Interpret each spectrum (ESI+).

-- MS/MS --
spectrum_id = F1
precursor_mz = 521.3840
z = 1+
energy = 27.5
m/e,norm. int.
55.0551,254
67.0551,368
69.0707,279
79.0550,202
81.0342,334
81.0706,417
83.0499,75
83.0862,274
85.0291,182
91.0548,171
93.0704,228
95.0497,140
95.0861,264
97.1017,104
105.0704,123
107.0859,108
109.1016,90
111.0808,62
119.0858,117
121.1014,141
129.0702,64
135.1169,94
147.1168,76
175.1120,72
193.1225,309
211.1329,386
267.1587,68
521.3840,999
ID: Ion formula C31H53O6+; adduct and structure open. Confidence 0.93.
Fragment ions: m/z 55.0551 C4H7+; m/z 67.0551 C5H7+; m/z 69.0707 C5H9+; m/z 79.0550 C6H7+; m/z 81.0342 C5H5O+; m/z 81.0706 C6H9+; m/z 83.0499 C5H7O+; m/z 83.0862 C6H11+; m/z 85.0291 C4H5O2+; m/z 91.0548 C7H7+; m/z 93.0704 C7H9+; m/z 95.0497 C6H7O+; m/z 95.0861 C7H11+; m/z 97.1017 C7H13+; m/z 105.0704 C8H9+; m/z 107.0859 C8H11+; m/z 109.1016 C8H13+; m/z 111.0808 C7H11O+; m/z 119.0858 C9H11+; m/z 121.1014 C9H13+; m/z 129.0702 C10H9+; m/z 135.1169 C10H15+; m/z 147.1168 C11H15+; m/z 175.1120 C12H15O+; m/z 193.1225 C12H17O2+; m/z 211.1329 C12H19O3+; m/z 267.1587 C15H23O4+; m/z 521.3840 C31H53O6+ precursor

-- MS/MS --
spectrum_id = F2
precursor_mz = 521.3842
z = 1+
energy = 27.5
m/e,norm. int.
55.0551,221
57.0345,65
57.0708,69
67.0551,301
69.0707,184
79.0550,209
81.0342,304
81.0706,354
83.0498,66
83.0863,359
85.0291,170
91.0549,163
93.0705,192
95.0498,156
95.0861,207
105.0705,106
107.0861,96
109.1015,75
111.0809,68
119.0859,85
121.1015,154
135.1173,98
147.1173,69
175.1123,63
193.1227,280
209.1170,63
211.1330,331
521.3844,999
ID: Ion formula C31H53O6+; adduct and structure open. Confidence 0.93.
Fragment ions: m/z 55.0551 C4H7+; m/z 57.0345 C3H5O+; m/z 57.0708 C4H9+; m/z 67.0551 C5H7+; m/z 69.0707 C5H9+; m/z 79.0550 C6H7+; m/z 81.0342 C5H5O+; m/z 81.0706 C6H9+; m/z 83.0498 C5H7O+; m/z 83.0863 C6H11+; m/z 85.0291 C4H5O2+; m/z 91.0549 C7H7+; m/z 93.0705 C7H9+; m/z 95.0498 C6H7O+; m/z 95.0861 C7H11+; m/z 105.0705 C8H9+; m/z 107.0861 C8H11+; m/z 109.1015 C8H13+; m/z 111.0809 C7H11O+; m/z 119.0859 C9H11+; m/z 121.1015 C9H13+; m/z 135.1173 C10H15+; m/z 147.1173 C11H15+; m/z 175.1123 C12H15O+; m/z 193.1227 C12H17O2+; m/z 209.1170 C12H17O3+; m/z 211.1330 C12H19O3+; m/z 521.3844 C31H53O6+ precursor

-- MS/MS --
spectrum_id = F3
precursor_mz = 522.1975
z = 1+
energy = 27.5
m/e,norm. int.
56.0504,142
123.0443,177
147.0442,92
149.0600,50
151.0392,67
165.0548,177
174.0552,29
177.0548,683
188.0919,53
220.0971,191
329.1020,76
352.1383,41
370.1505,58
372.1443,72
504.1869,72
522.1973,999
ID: C25H32NO11+; most likely C25H31NO11 as [M+H]+. No structure assigned. Confidence 0.94.
Fragment ions: m/z 56.0504 C3H6N+; m/z 123.0443 C7H7O2+; m/z 147.0442 C9H7O2+; m/z 149.0600 C9H9O2+; m/z 151.0392 C8H7O3+; m/z 165.0548 C9H9O3+; m/z 174.0552 C10H8NO2+; m/z 177.0548 C10H9O3+; m/z 188.0919 C8H14NO4+; m/z 220.0971 C12H14NO3+; m/z 329.1020 C18H17O6+; m/z 370.1505 C17H24NO8+; m/z 372.1443 C20H22NO6+; m/z 504.1869 C25H30NO10+ (H2O lost); m/z 522.1973 C25H32NO11+ precursor

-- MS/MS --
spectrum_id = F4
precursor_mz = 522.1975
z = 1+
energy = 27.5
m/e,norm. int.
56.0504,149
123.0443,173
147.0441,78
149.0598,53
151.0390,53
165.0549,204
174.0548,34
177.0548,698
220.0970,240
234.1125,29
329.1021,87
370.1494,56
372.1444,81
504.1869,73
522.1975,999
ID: Ion formula C25H32NO11+; adduct and structure open. Confidence 0.97.
Fragment ions: m/z 56.0504 C3H6N+; m/z 123.0443 C7H7O2+; m/z 147.0441 C9H7O2+; m/z 149.0598 C9H9O2+; m/z 151.0390 C8H7O3+; m/z 165.0549 C9H9O3+; m/z 174.0548 C10H8NO2+; m/z 177.0548 C10H9O3+; m/z 220.0970 C12H14NO3+; m/z 234.1125 C13H16NO3+; m/z 329.1021 C18H17O6+; m/z 370.1494 C17H24NO8+; m/z 372.1444 C20H22NO6+; m/z 504.1869 C25H30NO10+ (H2O lost); m/z 522.1975 C25H32NO11+ precursor

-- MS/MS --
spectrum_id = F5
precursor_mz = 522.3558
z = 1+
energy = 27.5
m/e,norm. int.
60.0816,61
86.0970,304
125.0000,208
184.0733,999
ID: lysophosphatidylcholine; LPC 18:1; C26H52NO7P; [M+H]+.
Fragment ions: m/z 60.0816 C3H10N+; m/z 86.0970 C5H12N+; m/z 125.0000 C2H6O4P+; m/z 184.0733 C5H15NO4P+

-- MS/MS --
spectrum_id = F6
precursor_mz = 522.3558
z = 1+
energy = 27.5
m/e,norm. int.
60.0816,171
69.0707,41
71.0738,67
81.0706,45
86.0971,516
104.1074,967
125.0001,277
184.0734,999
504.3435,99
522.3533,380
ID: Fragments are those of a lysophosphatidylcholine. Mass fits LPC 18:1, C26H52NO7P, as [M+H]+.
Fragment ions: m/z 60.0816 C3H10N+; m/z 69.0707 C5H9+; m/z 81.0706 C6H9+; m/z 86.0971 C5H12N+; m/z 104.1074 C5H14NO+; m/z 125.0001 C2H6O4P+; m/z 184.0734 C5H15NO4P+; m/z 522.3533 C26H53NO7P+ precursor

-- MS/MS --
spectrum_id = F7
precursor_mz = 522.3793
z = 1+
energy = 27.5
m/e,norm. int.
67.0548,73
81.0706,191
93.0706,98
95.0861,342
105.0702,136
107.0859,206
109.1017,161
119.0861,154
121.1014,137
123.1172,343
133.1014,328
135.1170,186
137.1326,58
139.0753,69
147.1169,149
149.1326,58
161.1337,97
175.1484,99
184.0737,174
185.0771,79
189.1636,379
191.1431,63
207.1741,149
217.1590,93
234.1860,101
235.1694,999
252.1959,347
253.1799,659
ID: Ion formula probably C30H52NO6+. Confidence 0.86.
Fragment ions: m/z 67.0548 C5H7+; m/z 81.0706 C6H9+; m/z 93.0706 C7H9+; m/z 95.0861 C7H11+; m/z 105.0702 C8H9+; m/z 107.0859 C8H11+; m/z 109.1017 C8H13+; m/z 119.0861 C9H11+; m/z 121.1014 C9H13+; m/z 123.1172 C9H15+; m/z 133.1014 C10H13+; m/z 135.1170 C10H15+; m/z 137.1326 C10H17+; m/z 139.0753 C8H11O2+; m/z 147.1169 C11H15+; m/z 149.1326 C11H17+; m/z 161.1337 C12H17+; m/z 175.1484 C13H19+; m/z 184.0737 C9H12O4+•; m/z 189.1636 C14H21+; m/z 191.1431 C13H19O+; m/z 207.1741 C14H23O+; m/z 217.1590 C15H21O+; m/z 234.1860 C15H24NO+; m/z 235.1694 C15H23O2+; m/z 252.1959 C15H26NO2+; m/z 253.1799 C15H25O3+

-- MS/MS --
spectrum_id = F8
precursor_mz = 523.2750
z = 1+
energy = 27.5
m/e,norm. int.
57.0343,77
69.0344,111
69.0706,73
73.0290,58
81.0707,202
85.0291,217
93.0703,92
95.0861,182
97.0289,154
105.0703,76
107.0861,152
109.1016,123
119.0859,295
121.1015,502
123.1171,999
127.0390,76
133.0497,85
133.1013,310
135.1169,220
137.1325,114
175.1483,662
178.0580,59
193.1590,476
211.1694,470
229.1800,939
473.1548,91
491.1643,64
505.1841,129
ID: C24H43O12+; most likely C24H42O12 as [M+H]+. No structure assigned. Confidence 0.94.
Fragment ions: m/z 57.0343 C3H5O+; m/z 69.0344 C4H5O+; m/z 69.0706 C5H9+; m/z 73.0290 C3H5O2+; m/z 81.0707 C6H9+; m/z 85.0291 C4H5O2+; m/z 93.0703 C7H9+; m/z 95.0861 C7H11+; m/z 97.0289 C5H5O2+; m/z 105.0703 C8H9+; m/z 107.0861 C8H11+; m/z 109.1016 C8H13+; m/z 119.0859 C9H11+; m/z 121.1015 C9H13+; m/z 123.1171 C9H15+; m/z 127.0390 C6H7O3+; m/z 133.0497 C5H9O4+; m/z 133.1013 C10H13+; m/z 135.1169 C10H15+; m/z 137.1325 C10H17+; m/z 175.1483 C13H19+; m/z 193.1590 C13H21O+; m/z 211.1694 C13H23O2+; m/z 229.1800 C13H25O3+

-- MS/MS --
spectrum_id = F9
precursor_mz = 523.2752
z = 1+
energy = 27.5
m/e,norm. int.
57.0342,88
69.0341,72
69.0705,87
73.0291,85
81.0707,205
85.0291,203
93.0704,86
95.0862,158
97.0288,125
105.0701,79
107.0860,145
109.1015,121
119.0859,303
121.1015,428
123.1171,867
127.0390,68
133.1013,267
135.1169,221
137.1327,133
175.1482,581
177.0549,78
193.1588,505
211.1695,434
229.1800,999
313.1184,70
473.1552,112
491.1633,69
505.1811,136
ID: C24H43O12+; most likely C24H42O12 as [M+H]+. No structure assigned. Confidence 0.94.
Fragment ions: m/z 57.0342 C3H5O+; m/z 69.0341 C4H5O+; m/z 69.0705 C5H9+; m/z 73.0291 C3H5O2+; m/z 81.0707 C6H9+; m/z 85.0291 C4H5O2+; m/z 93.0704 C7H9+; m/z 95.0862 C7H11+; m/z 97.0288 C5H5O2+; m/z 105.0701 C8H9+; m/z 107.0860 C8H11+; m/z 109.1015 C8H13+; m/z 119.0859 C9H11+; m/z 121.1015 C9H13+; m/z 123.1171 C9H15+; m/z 127.0390 C6H7O3+; m/z 133.1013 C10H13+; m/z 135.1169 C10H15+; m/z 137.1327 C10H17+; m/z 175.1482 C13H19+; m/z 177.0549 C10H9O3+; m/z 193.1588 C13H21O+; m/z 211.1695 C13H23O2+; m/z 229.1800 C13H25O3+

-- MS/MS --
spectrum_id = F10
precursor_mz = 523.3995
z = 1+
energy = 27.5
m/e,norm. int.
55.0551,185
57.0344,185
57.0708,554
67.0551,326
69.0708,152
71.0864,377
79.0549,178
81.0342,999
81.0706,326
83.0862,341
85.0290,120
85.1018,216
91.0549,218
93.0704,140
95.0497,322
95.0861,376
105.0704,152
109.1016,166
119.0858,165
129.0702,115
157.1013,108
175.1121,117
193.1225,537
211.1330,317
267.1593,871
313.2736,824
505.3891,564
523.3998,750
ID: Ion formula probably C31H55O6+. Confidence 0.81.
Fragment ions: m/z 55.0551 C4H7+; m/z 57.0344 C3H5O+; m/z 57.0708 C4H9+; m/z 67.0551 C5H7+; m/z 69.0708 C5H9+; m/z 71.0864 C5H11+; m/z 79.0549 C6H7+; m/z 81.0342 C5H5O+; m/z 81.0706 C6H9+; m/z 83.0862 C6H11+; m/z 85.0290 C4H5O2+; m/z 85.1018 C6H13+; m/z 91.0549 C7H7+; m/z 93.0704 C7H9+; m/z 95.0497 C6H7O+; m/z 95.0861 C7H11+; m/z 105.0704 C8H9+; m/z 109.1016 C8H13+; m/z 119.0858 C9H11+; m/z 129.0702 C10H9+; m/z 157.1013 C12H13+; m/z 175.1121 C12H15O+; m/z 193.1225 C12H17O2+; m/z 211.1330 C12H19O3+; m/z 267.1593 C15H23O4+; m/z 313.2736 C19H37O3+; m/z 505.3891 C31H53O5+ (H2O lost); m/z 523.3998 C31H55O6+ precursor

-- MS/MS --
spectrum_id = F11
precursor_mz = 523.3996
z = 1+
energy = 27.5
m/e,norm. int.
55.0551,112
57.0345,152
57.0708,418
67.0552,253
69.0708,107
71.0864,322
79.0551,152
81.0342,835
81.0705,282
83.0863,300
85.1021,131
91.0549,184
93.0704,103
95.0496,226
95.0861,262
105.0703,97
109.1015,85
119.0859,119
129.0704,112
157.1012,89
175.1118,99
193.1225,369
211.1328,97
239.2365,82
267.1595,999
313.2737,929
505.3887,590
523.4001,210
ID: C31H55O6+; most likely C31H54O6 as [M+H]+. No structure assigned. Confidence 0.82.
Fragment ions: m/z 55.0551 C4H7+; m/z 57.0345 C3H5O+; m/z 57.0708 C4H9+; m/z 67.0552 C5H7+; m/z 69.0708 C5H9+; m/z 71.0864 C5H11+; m/z 79.0551 C6H7+; m/z 81.0342 C5H5O+; m/z 81.0705 C6H9+; m/z 83.0863 C6H11+; m/z 85.1021 C6H13+; m/z 91.0549 C7H7+; m/z 93.0704 C7H9+; m/z 95.0496 C6H7O+; m/z 95.0861 C7H11+; m/z 105.0703 C8H9+; m/z 109.1015 C8H13+; m/z 119.0859 C9H11+; m/z 129.0704 C10H9+; m/z 157.1012 C12H13+; m/z 175.1118 C12H15O+; m/z 193.1225 C12H17O2+; m/z 211.1328 C12H19O3+; m/z 239.2365 C16H31O+; m/z 267.1595 C15H23O4+; m/z 313.2737 C19H37O3+; m/z 505.3887 C31H53O5+ (H2O lost); m/z 523.4001 C31H55O6+ precursor

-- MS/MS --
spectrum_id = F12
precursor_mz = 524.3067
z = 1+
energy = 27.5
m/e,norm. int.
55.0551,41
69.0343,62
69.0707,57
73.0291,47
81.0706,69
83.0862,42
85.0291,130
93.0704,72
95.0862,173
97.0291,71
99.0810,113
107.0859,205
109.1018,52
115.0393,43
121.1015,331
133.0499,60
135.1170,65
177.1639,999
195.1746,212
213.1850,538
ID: C24H46NO11+; most likely C24H42O11 as [M+NH4]+. No structure assigned. Class: Prenol lipids. Confidence 0.99.
Fragment ions: m/z 55.0551 C4H7+; m/z 69.0343 C4H5O+; m/z 69.0707 C5H9+; m/z 73.0291 C3H5O2+; m/z 81.0706 C6H9+; m/z 83.0862 C6H11+; m/z 85.0291 C4H5O2+; m/z 93.0704 C7H9+; m/z 95.0862 C7H11+; m/z 97.0291 C5H5O2+; m/z 99.0810 C6H11O+; m/z 107.0859 C8H11+; m/z 109.1018 C8H13+; m/z 115.0393 C5H7O3+; m/z 121.1015 C9H13+; m/z 133.0499 C5H9O4+; m/z 135.1170 C10H15+; m/z 177.1639 C13H21+; m/z 195.1746 C13H23O+; m/z 213.1850 C13H25O2+

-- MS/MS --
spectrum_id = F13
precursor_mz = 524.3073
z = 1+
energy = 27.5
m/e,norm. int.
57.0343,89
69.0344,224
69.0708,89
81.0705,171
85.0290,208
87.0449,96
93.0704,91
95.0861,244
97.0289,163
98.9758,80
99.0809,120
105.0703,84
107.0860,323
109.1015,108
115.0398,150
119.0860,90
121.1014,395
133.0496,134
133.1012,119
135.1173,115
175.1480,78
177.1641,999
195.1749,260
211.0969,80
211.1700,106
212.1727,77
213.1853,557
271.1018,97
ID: C24H46NO11+; most likely C24H42O11 as [M+NH4]+. No structure assigned. Class: Prenol lipids. Confidence 0.97.
Fragment ions: m/z 57.0343 C3H5O+; m/z 69.0344 C4H5O+; m/z 69.0708 C5H9+; m/z 81.0705 C6H9+; m/z 85.0290 C4H5O2+; m/z 87.0449 C4H7O2+; m/z 93.0704 C7H9+; m/z 95.0861 C7H11+; m/z 97.0289 C5H5O2+; m/z 99.0809 C6H11O+; m/z 105.0703 C8H9+; m/z 107.0860 C8H11+; m/z 109.1015 C8H13+; m/z 115.0398 C5H7O3+; m/z 119.0860 C9H11+; m/z 121.1014 C9H13+; m/z 133.0496 C5H9O4+; m/z 133.1012 C10H13+; m/z 135.1173 C10H15+; m/z 175.1480 C13H19+; m/z 177.1641 C13H21+; m/z 195.1749 C13H23O+; m/z 211.0969 C11H15O4+; m/z 211.1700 C13H23O2+; m/z 213.1853 C13H25O2+

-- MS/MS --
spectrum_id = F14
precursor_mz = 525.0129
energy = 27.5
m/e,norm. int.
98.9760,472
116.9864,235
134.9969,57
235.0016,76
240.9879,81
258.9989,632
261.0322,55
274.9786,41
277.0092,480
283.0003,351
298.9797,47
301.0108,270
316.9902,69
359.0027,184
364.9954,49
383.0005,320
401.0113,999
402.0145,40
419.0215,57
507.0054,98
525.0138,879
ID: Not annotated.

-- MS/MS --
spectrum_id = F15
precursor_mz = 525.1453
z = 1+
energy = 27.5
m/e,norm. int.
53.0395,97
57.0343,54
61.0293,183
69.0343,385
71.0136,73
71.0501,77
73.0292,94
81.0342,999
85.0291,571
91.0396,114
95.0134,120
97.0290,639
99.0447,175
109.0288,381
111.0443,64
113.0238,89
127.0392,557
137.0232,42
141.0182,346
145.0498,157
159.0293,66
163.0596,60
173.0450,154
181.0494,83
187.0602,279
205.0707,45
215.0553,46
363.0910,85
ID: Ion formula probably C20H29O16+. Confidence 0.76.
Fragment ions: m/z 53.0395 C4H5+; m/z 57.0343 C3H5O+; m/z 61.0293 C2H5O2+; m/z 69.0343 C4H5O+; m/z 71.0136 C3H3O2+; m/z 71.0501 C4H7O+; m/z 73.0292 C3H5O2+; m/z 81.0342 C5H5O+; m/z 85.0291 C4H5O2+; m/z 91.0396 C3H7O3+; m/z 95.0134 C5H3O2+; m/z 97.0290 C5H5O2+; m/z 99.0447 C5H7O2+; m/z 109.0288 C6H5O2+; m/z 111.0443 C6H7O2+; m/z 113.0238 C5H5O3+; m/z 127.0392 C6H7O3+; m/z 137.0232 C7H5O3+; m/z 141.0182 C6H5O4+; m/z 145.0498 C6H9O4+; m/z 159.0293 C6H7O5+; m/z 163.0596 C6H11O5+; m/z 173.0450 C7H9O5+; m/z 181.0494 C9H9O4+; m/z 187.0602 C8H11O5+; m/z 205.0707 C8H13O6+; m/z 215.0553 C9H11O6+

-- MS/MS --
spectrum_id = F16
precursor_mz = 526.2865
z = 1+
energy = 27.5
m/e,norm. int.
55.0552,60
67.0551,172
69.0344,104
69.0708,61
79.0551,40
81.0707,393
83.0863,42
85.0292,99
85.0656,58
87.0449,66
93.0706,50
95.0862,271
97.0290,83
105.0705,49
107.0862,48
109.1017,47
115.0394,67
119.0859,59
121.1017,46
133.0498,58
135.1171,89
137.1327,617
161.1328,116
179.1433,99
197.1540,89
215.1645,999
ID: C23H44NO12+; most likely C23H40O12 as [M+NH4]+. No structure assigned. Confidence 0.98.
Fragment ions: m/z 55.0552 C4H7+; m/z 67.0551 C5H7+; m/z 69.0344 C4H5O+; m/z 69.0708 C5H9+; m/z 79.0551 C6H7+; m/z 81.0707 C6H9+; m/z 83.0863 C6H11+; m/z 85.0292 C4H5O2+; m/z 85.0656 C5H9O+; m/z 87.0449 C4H7O2+; m/z 93.0706 C7H9+; m/z 95.0862 C7H11+; m/z 97.0290 C5H5O2+; m/z 105.0705 C8H9+; m/z 107.0862 C8H11+; m/z 109.1017 C8H13+; m/z 115.0394 C5H7O3+; m/z 119.0859 C9H11+; m/z 121.1017 C9H13+; m/z 133.0498 C5H9O4+; m/z 135.1171 C10H15+; m/z 137.1327 C10H17+; m/z 161.1328 C12H17+; m/z 179.1433 C12H19O+; m/z 197.1540 C12H21O2+; m/z 215.1645 C12H23O3+

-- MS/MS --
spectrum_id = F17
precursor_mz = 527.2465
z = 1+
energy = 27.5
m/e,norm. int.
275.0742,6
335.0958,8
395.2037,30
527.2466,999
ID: Ion formula C24H40NaO11+; adduct and structure open. Confidence 0.97.
Fragment ions: m/z 275.0742 C9H16NaO8+; m/z 335.0958 C11H20NaO10+; m/z 395.2037 C19H32NaO7+; m/z 527.2466 C24H40NaO11+ precursor

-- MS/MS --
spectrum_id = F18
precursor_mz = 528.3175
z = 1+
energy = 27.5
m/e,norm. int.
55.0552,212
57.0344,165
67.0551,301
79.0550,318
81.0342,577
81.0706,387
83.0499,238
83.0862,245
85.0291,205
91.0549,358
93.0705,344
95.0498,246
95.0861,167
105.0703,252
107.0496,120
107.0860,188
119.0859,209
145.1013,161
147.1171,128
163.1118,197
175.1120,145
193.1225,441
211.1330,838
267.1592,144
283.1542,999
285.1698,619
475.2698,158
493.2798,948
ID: C27H46NO9+; most likely C27H42O9 as [M+NH4]+. No structure assigned. Confidence 0.93.
Fragment ions: m/z 55.0552 C4H7+; m/z 57.0344 C3H5O+; m/z 67.0551 C5H7+; m/z 79.0550 C6H7+; m/z 81.0342 C5H5O+; m/z 81.0706 C6H9+; m/z 83.0499 C5H7O+; m/z 83.0862 C6H11+; m/z 85.0291 C4H5O2+; m/z 91.0549 C7H7+; m/z 93.0705 C7H9+; m/z 95.0498 C6H7O+; m/z 95.0861 C7H11+; m/z 105.0703 C8H9+; m/z 107.0496 C7H7O+; m/z 107.0860 C8H11+; m/z 119.0859 C9H11+; m/z 145.1013 C11H13+; m/z 147.1171 C11H15+; m/z 163.1118 C11H15O+; m/z 175.1120 C12H15O+; m/z 193.1225 C12H17O2+; m/z 211.1330 C12H19O3+; m/z 267.1592 C15H23O4+; m/z 283.1542 C15H23O5+; m/z 285.1698 C15H25O5+; m/z 475.2698 C27H39O7+ (2 H2O + NH3 lost); m/z 493.2798 C27H41O8+ (H2O + NH3 lost)

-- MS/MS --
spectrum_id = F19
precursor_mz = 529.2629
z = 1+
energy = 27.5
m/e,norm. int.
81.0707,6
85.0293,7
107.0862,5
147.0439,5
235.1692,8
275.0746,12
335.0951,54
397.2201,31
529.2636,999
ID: C24H42NaO11+; most likely C24H42O11 as [M+Na]+. No structure assigned. Confidence 0.96.
Fragment ions: m/z 81.0707 C6H9+; m/z 85.0293 C4H5O2+; m/z 107.0862 C8H11+; m/z 147.0439 C9H7O2+; m/z 235.1692 C15H23O2+; m/z 275.0746 C9H16NaO8+; m/z 335.0951 C11H20NaO10+; m/z 397.2201 C19H34NaO7+; m/z 529.2636 C24H42NaO11+ precursor

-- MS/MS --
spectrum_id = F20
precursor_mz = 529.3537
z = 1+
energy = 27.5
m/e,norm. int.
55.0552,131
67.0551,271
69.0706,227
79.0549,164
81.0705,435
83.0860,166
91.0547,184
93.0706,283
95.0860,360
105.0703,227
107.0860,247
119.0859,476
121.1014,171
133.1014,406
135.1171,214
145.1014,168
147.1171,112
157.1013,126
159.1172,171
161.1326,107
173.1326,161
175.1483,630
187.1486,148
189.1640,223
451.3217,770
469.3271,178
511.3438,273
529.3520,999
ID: Ion formula C32H49O6+; adduct and structure open. Confidence 1.00.
Fragment ions: m/z 55.0552 C4H7+; m/z 67.0551 C5H7+; m/z 69.0706 C5H9+; m/z 79.0549 C6H7+; m/z 81.0705 C6H9+; m/z 83.0860 C6H11+; m/z 91.0547 C7H7+; m/z 93.0706 C7H9+; m/z 95.0860 C7H11+; m/z 105.0703 C8H9+; m/z 107.0860 C8H11+; m/z 119.0859 C9H11+; m/z 121.1014 C9H13+; m/z 133.1014 C10H13+; m/z 135.1171 C10H15+; m/z 145.1014 C11H13+; m/z 147.1171 C11H15+; m/z 157.1013 C12H13+; m/z 159.1172 C12H15+; m/z 161.1326 C12H17+; m/z 173.1326 C13H17+; m/z 175.1483 C13H19+; m/z 187.1486 C14H19+; m/z 189.1640 C14H21+; m/z 451.3217 C30H43O3+ (C2H6O3 lost); m/z 511.3438 C32H47O5+ (H2O lost); m/z 529.3520 C32H49O6+ precursor

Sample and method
Source given for the study: Camellia sinensis
Instrument: Q Exactive
Data set: Reference metabolome of Camellia sinensis, several tissues, redundant spectra removed
